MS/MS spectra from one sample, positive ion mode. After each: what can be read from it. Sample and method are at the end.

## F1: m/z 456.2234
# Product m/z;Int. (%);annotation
389.1598;100;C21H25O7+ (CH9NO2 lost)
421.1887;91;
329.1388;90;C19H21O5+
361.1649;88;C20H25O6+ (C2H9NO3 lost)
407.1754;80;
343.1544;75;C20H23O5+
301.1434;66;
283.1326;63;
287.1278;60;
347.1494;58;C19H23O6+
379.1761;57;C20H27O7+ (C2H7NO2 lost)
315.1589;56;C19H23O4+
403.1741;50;C22H27O7+ (2 H2O + NH3 lost)
357.1336;49;C20H21O6+ (C2H13NO3 lost)
315.1229;49;
269.1172;49;
371.1491;49;C21H23O6+ (CH11NO3 lost)
311.1275;48;C19H19O4+
Which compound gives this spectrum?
C22H34NO9+; most likely C22H30O9 as [M+NH4]+. No structure assigned. Retention 436 s.

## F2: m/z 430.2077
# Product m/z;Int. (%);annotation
381.1549;100;C19H25O8+ (CH7NO lost)
363.1436;100;C19H23O7+ (CH9NO2 lost)
335.1488;98;C18H23O6+ (C2H9NO3 lost)
395.1697;92;C20H27O8+ (H2O + NH3 lost)
303.1226;91;C17H19O5+
275.1277;77;
353.1599;72;C18H25O7+ (C2H7NO2 lost)
317.1385;71;C18H21O5+
321.1333;69;C17H21O6+
243.1022;65;
257.1176;62;
215.1071;59;C14H15O2+
261.1122;57;
289.1433;56;C17H21O4+
293.1383;56;C16H21O5+
289.1068;54;
285.1115;50;C17H17O4+
413.1828;49;C20H29O9+ (NH3 lost)
What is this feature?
C20H32NO9+; most likely C20H28O9 as [M+NH4]+. No structure assigned. Retention 439 s.

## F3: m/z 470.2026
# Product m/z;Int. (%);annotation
357.1706;100;C21H25O5+
403.1830;100;C18H29NO9+•
375.1397;85;
435.2126;84;
421.1410;84;
329.1385;80;C19H21O5+
343.1546;76;C20H23O5+
343.1172;73;C19H19O6+
375.1857;73;
315.1225;68;
297.1120;67;
417.1944;66;
435.1606;65;
301.1432;62;C18H21O4+
325.1435;61;C20H21O4+
297.1485;60;C19H21O3+
361.1657;60;C20H25O6+
311.1277;60;C19H19O4+
Which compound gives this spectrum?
The ion is C22H32NO10+. Retention 438 s.

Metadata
Source given for the study: environmental samples
Acquired on: Q Exactive
Preparation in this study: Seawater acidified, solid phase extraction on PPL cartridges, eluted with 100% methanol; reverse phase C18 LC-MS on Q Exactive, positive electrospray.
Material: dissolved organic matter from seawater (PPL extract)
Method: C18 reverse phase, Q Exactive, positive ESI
Extract: solid phase extraction (PPL), methanol
Study: Lab ETNP 2017 and 2018
